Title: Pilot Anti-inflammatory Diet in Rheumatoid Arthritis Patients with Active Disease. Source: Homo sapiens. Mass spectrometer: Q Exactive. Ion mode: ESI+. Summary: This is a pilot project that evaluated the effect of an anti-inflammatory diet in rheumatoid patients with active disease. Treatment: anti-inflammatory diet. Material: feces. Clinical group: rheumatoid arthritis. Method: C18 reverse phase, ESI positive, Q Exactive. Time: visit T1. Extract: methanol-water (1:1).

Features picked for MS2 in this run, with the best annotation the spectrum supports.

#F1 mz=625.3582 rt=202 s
strong (>30%): 301.1548 [C17H21N2O3+] 343.1654 [C19H23N2O4+] 344.1732 [C19H24N2O4+•] 468.2497 [C26H34N3O5+] 593.3337 [C33H45N4O6+ (loss of CH4O)]
medium (5-30%): 83.0862 [C6H11+] 89.0603 126.0917 [C7H12NO+] 133.0861 180.1019 [C10H14NO2+] 231.1129 [C13H15N2O2+] 285.1597 [C17H21N2O2+] 289.1545 [C16H21N2O3+] 329.1497 [C18H21N2O4+]
weak (<5%): 55.0551 [C4H7+] 87.0447 245.1281 271.1443 273.1590 303.1710 408.2287 450.2392 469.2550
Annotation: Ion C34H49N4O7+, likely [M+H]+ of C34H48N4O7; structure open. Class: Tetrapyrroles and derivatives.

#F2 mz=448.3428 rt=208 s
strong (>30%): 430.3318 [C27H44NO3+ (loss of H2O)]
medium (5-30%): 126.0915 [C7H12NO+] 128.0709 [C6H10NO2+] 161.1326 [C12H17+] 180.1020 [C10H14NO2+] 255.2102 [C19H27+] 273.2217 [C19H29O+] 448.3444 [C27H46NO4+ precursor]
weak (<5%): 55.0551 83.0862 [C6H11+] 86.0970 100.0762 136.0617 156.1019 168.1021 324.1475 383.2945
Annotation: Ion formula C27H46NO4+; adduct and structure open. Class: Steroids and steroid derivatives.

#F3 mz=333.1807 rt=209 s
strong (>30%): 257.1649 [C16H21N2O+ (loss of C2H4O3)] 333.1808 [C18H25N2O4+ precursor]
medium (5-30%): 120.0811 [C8H10N+] 162.0913 [C10H12NO+] 243.1494 [C15H19N2O+ (loss of C3H6O3)] 245.1288 [C14H17N2O2+ (loss of C4H8O2)] 260.1518 301.1548 [C17H21N2O3+ (loss of CH4O)] 302.1624 [C17H22N2O3+•]
weak (<5%): 134.0967 213.1026 227.1182 228.1255 240.1414 241.1337 242.1406 255.1493 283.1440 286.1309 287.1394 315.1681
Annotation: Ion C18H25N2O4+, likely [M+H]+ of C18H24N2O4; structure open.

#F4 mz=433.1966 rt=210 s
strong (>30%): 166.0864 [C9H12NO2+] 266.1024 [C13H16NO5+] 294.0971 [C14H16NO6+] 433.1964 [C22H29N2O7+ precursor]
medium (5-30%): 83.0860 [C6H11+] 101.0238 [C4H5O3+] 124.0760 [C7H10NO+] 126.0916 [C7H12NO+] 138.0914 [C8H12NO+] 148.0757 [C9H10NO+] 160.0758 [C10H10NO+] 180.1020 [C10H14NO2+] 188.0706 [C11H10NO2+] 202.0859 [C12H12NO2+] 206.0813 [C11H12NO3+] 216.1018 [C13H14NO2+] 220.0970 [C12H14NO3+] 230.0813 [C13H12NO3+] 248.0917 [C13H14NO4+] 262.1076 [C14H16NO4+] 276.0865 [C14H14NO5+] 288.1594 [C17H22NO3+] 290.1025 [C15H16NO5+] 296.1119 308.1125 [C15H18NO6+] 370.1652 [C21H24NO5+ (loss of CH5NO2)] 388.1761 [C21H26NO6+ (loss of CH3NO)] 397.1790 398.1593 [C22H24NO6+ (loss of H2O + NH3)] 415.1867 [C22H27N2O6+ (loss of H2O)] 416.1709 [C22H26NO7+ (loss of NH3)]
weak (<5%): 70.0659 [C4H8N+] 120.0810 [C8H10N+] 194.0806 244.0972 [C14H14NO3+] 260.1635
Annotation: Ion formula C22H29N2O7+; adduct and structure open.

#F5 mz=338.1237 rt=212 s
strong (>30%): 292.1181 [C15H18NO5+ (loss of CH2O2)] 338.1234 [C16H20NO7+ precursor]
medium (5-30%): 55.0550 [C4H7+] 83.0861 [C6H11+] 126.0916 [C7H12NO+] 180.1024 [C10H14NO2+] 192.1015 [C11H14NO2+] 209.1043 [C11H15NO3+•] 210.1128 [C11H16NO3+] 246.1122 [C14H16NO3+ (loss of C2H4O4)] 274.1078 [C15H16NO4+ (loss of CH2O2 + H2O)] 320.1143 [C16H18NO6+ (loss of H2O)]
weak (<5%): 55.0186 [C3H3O+] 67.0547 [C5H7+] 70.0659 [C4H8N+] 81.0704 [C6H9+] 84.0814 [C5H10N+] 86.0969 [C5H12N+] 93.0702 [C7H9+] 95.0861 [C7H11+] 101.0239 [C4H5O3+] 114.0316 124.0760 [C7H10NO+] 148.1124 [C10H14N+] 150.0912 [C9H12NO+] 164.1071 [C10H14NO+] 177.0781 194.0815 [C10H12NO3+] 218.0821 [C12H12NO3+] 218.1181 [C13H16NO2+] 232.0970 [C13H14NO3+] 236.0916 [C12H14NO4+] 302.1036 [C16H16NO5+ (loss of 2 H2O)] 310.1250
Annotation: Ion C16H20NO7+, likely [M+H]+ of C16H19NO7; structure open.

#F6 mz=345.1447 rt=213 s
strong (>30%): 345.1454 [C18H21N2O5+ precursor]
medium (5-30%): 126.0918 [C7H12NO+] 138.0553 [C7H8NO2+] 166.0506 [C8H8NO3+] 180.1022 [C10H14NO2+] 317.1496 [C17H21N2O4+ (loss of CO)] 327.1311
weak (<5%): 55.0552 [C4H7+] 67.0551 [C5H7+] 69.0709 [C5H9+] 81.0707 [C6H9+] 83.0865 [C6H11+] 84.0817 [C5H10N+] 91.0552 [C7H7+] 93.0706 [C7H9+] 120.0818 [C8H10N+] 137.0606 [C8H9O2+] 152.0719 [C8H10NO2+] 162.0921 [C10H12NO+] 166.0871 [C9H12NO2+] 178.0862 [C10H12NO2+] 213.1025 [C13H13N2O+] 213.1379 224.1078 [C15H14NO+] 266.1180 [C17H16NO2+ (loss of CH5NO3)] 267.1139 [C16H15N2O2+ (loss of C2H6O3)] 271.1435 [C16H19N2O2+ (loss of C2H2O3)] 284.0694 [C16H12O5+•] 284.1293 [C17H18NO3+ (loss of CH3NO2)] 285.1218 285.1599 299.0547 299.1403 [C17H19N2O3+ (loss of CH2O2)] 301.0712 315.0514 327.1977
Annotation: Ion C18H21N2O5+, likely [M+H]+ of C18H20N2O5; structure open.

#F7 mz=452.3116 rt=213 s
strong (>30%): 110.0717 [C5H8N3+] 452.3128 [C24H42N3O5+ precursor]
medium (5-30%): 83.0862 [C6H11+] 95.0614 [C5H7N2+] 126.0916 [C7H12NO+] 156.0770 [C6H10N3O2+] 180.1024 [C10H14NO2+] 327.1332 406.3065 [C23H40N3O3+ (loss of CH2O2)]
weak (<5%): 55.0550 [C4H7+] 67.0548 69.0708 [C5H9+] 70.0660 [C4H8N+] 81.0705 83.0610 [C4H7N2+] 84.0815 [C5H10N+] 86.0970 [C5H12N+] 87.0448 [C4H7O2+] 89.0604 95.0862 [C7H11+] 112.0876 [C5H10N3+] 116.0711 120.0812 121.1023 133.0863 137.0602 166.0870 [C9H12NO2+] 168.1026 [C9H14NO2+] 202.0812 408.3268 434.3083
Annotation: Ion C24H42N3O5+, likely [M+H]+ of C24H41N3O5; structure open.
Chance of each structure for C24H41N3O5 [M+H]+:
O=C(O)CCCCCCCCCCCCCCCCC(=O)NC(Cc1cnc[nH]1)C(=O)O (in silico): 0.12
O=C(CCCCCCCC1OC1CCCCCCCCO)NC(Cc1cnc[nH]1)C(=O)O (in silico): 0.04
something else: 0.84

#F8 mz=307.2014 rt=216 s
strong (>30%): 122.0967 [C8H12N+] 182.1177 [C10H16NO2+]
medium (5-30%): 126.0915 [C7H12NO+] 164.1071 [C10H14NO+] 247.1805 [C15H23N2O+ (loss of C2H4O2)] 307.2015 [C17H27N2O3+ precursor]
weak (<5%): 83.0861 [C6H11+]
Annotation: Best ion formula, uncertain: C17H27N2O3+.

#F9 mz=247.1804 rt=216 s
strong (>30%): 122.0967 [C8H12N+] 247.1807 [C15H23N2O+ precursor]
medium (5-30%): 83.0862 [C6H11+] 121.0889 126.0916 [C7H12NO+]
weak (<5%): 55.0550 [C4H7+]
Annotation: Ion formula C15H23N2O+; adduct and structure open.

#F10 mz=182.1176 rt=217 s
strong (>30%): 122.0967 [C8H12N+ (loss of C2H4O2)] 182.1178 [C10H16NO2+ precursor]
medium (5-30%): 164.1071 [C10H14NO+ (loss of H2O)]
weak (<5%): 55.0187 108.0811
Annotation: Ion formula C10H16NO2+; adduct and structure open.

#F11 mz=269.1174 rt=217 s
strong (>30%): 175.0755 [C11H11O2+ (loss of C6H6O)] 251.1067 [C17H15O2+ (loss of H2O)] 269.1172 [C17H17O3+ precursor]
medium (5-30%): 107.0496 [C7H7O+] 121.0651 [C8H9O+]
weak (<5%): 133.0649 [C9H9O+] 147.0804 162.0679 209.0961 223.1122 227.1068
Annotation: Ion formula C17H17O3+; adduct and structure open.

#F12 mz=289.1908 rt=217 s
strong (>30%): 122.0968 [C8H12N+] 247.1806 [C15H23N2O+ (loss of C2H2O)]
medium (5-30%): 83.0861 [C6H11+] 126.0916 [C7H12NO+] 164.1071 [C10H14NO+]
weak (<5%): 55.0551 289.1865
Annotation: Ion formula C17H25N2O2+; adduct and structure open.

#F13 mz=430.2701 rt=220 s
strong (>30%): 180.1021 [C10H14NO2+]
medium (5-30%): 83.0862 [C6H11+] 126.0916 [C7H12NO+] 138.0914 [C8H12NO+] 166.0864 [C9H12NO2+] 168.1021 [C9H14NO2+] 245.1652 [C15H21N2O+] 287.1754 [C17H23N2O2+] 288.1595 [C17H22NO3+] 305.1860 [C17H25N2O3+] 430.2705 [C24H36N3O4+ precursor]
weak (<5%): 55.0551 108.0812 150.0915 162.0913 242.1549 260.1649 270.1495 275.1751 293.1864 412.2149
Annotation: Ion formula C24H36N3O4+; adduct and structure open.

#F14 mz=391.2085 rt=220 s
strong (>30%): 373.1990 [C20H30NaO5+ (loss of H2O)] 391.2102 [C20H32NaO6+ precursor]
medium (5-30%): 83.0864 [C6H11+] 126.0919 139.0367 [C5H8NaO3+] 149.0232 [C8H5O3+] 257.1523 [C15H22NaO2+] 265.1547 266.1406 275.1614 [C15H24NaO3+] 329.2088 [C19H30NaO3+ (loss of CH2O3)]
weak (<5%): 55.0551 [C4H7+] 57.0708 81.0710 [C6H9+] 84.0817 93.0705 [C7H9+] 95.0497 95.0864 105.0705 109.1017 119.0861 131.0862 140.0710 143.0862 167.0340 168.1030 180.1027 192.1024 206.1195 224.0907 248.1263 252.0888 305.1365 331.1625 355.1895 363.1915
Annotation: Ion C20H32NaO6+, likely [M+Na]+ of C20H32O6; structure open.

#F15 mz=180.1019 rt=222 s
strong (>30%): 180.1019 [C10H14NO2+ precursor]
medium (5-30%): 120.0810 [C8H10N+ (loss of C2H4O2)] 121.0888 [C8H11N+•] 138.0914 [C8H12NO+ (loss of C2H2O)] 162.0914 [C10H12NO+ (loss of H2O)]
weak (<5%): 107.0734 108.0810 [C7H10N+ (loss of C3H4O2)] 110.0968 [C7H12N+ (loss of C3H2O2)] 134.0966 [C9H12N+ (loss of CH2O2)] 135.1044 136.1122 [C9H14N+ (loss of CO2)]
Annotation: Ion formula C10H14NO2+; adduct and structure open.

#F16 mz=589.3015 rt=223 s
strong (>30%): 450.2028 [C25H28N3O5+] 464.2181 [C26H30N3O5+] 465.2259 [C26H31N3O5+•] 589.3022 [C33H41N4O6+ precursor]
medium (5-30%): 89.0601 133.0860 180.1016 [C10H14NO2+] 269.1285 [C16H17N2O2+] 343.1283 [C18H19N2O5+] 390.1816 [C23H24N3O3+] 391.1879 392.1969 [C23H26N3O3+] 406.2123 [C24H28N3O3+] 466.2355 [C26H32N3O5+]
weak (<5%): 83.0863 [C6H11+] 84.0814 86.0972 126.0917 166.0870 168.1015 [C9H14NO2+] 225.1389 273.9120 284.1506 297.1241 299.1382 332.1737 333.1836 360.8547 376.1668 377.1703 404.1915 420.2249 432.1935 [C25H26N3O4+] 480.8833 525.9079 584.6081
Annotation: Ion C33H41N4O6+, likely [M+H]+ of C33H40N4O6; structure open. Class: Tetrapyrroles and derivatives.
Chance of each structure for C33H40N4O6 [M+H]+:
CCC1=C(C)C(=CC2=NC(=Cc3[nH]c(CC4NC(=O)C(C)=C4CC)c(C)c3CCC(=O)O)C(CCC(=O)O)=C2C)NC1=O (in silico): 0.14
something else: 0.86

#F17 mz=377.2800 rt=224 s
strong (>30%): 72.0815 [C4H10N+] 342.2431 [C22H32NO2+ (loss of H2O + NH3)] 359.2692 [C22H35N2O2+ (loss of H2O)] 377.2802 [C22H37N2O3+ precursor]
medium (5-30%): 67.0551 [C5H7+] 70.0659 [C4H8N+] 79.0550 [C6H7+] 81.0706 [C6H9+] 83.0863 [C6H11+] 84.0816 [C5H10N+] 91.0548 [C7H7+] 93.0704 [C7H9+] 95.0861 [C7H11+] 107.0862 [C8H11+] 109.1017 [C8H13+] 119.0859 [C9H11+] 121.1014 [C9H13+] 126.0918 [C7H12NO+] 133.1013 [C10H13+] 135.0810 [C9H11O+] 145.1015 [C11H13+] 147.0808 [C10H11O+] 147.1165 [C11H15+] 151.0757 [C9H11O2+] 163.0760 [C10H11O2+] 180.1025 [C10H14NO2+] 187.1118 [C13H15O+] 201.0918 [C13H13O2+] 215.1066 225.1644 243.1746 [C17H23O+] 252.1236 253.1581 271.1686 288.1964 [C18H26NO2+ (loss of C4H11NO)] 359.2232
Annotation: Ion C22H37N2O3+, likely [M+H]+ of C22H36N2O3; structure open.

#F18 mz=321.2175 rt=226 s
strong (>30%): 136.1122 [C9H14N+] 196.1335 [C11H18NO2+]
medium (5-30%): 83.0862 [C6H11+] 126.0916 [C7H12NO+] 178.1228 [C11H16NO+] 261.1963 [C16H25N2O+ (loss of C2H4O2)] 321.2173 [C18H29N2O3+ precursor]
weak (<5%): 55.0551 243.1130
Annotation: Best ion formula, uncertain: C18H29N2O3+.
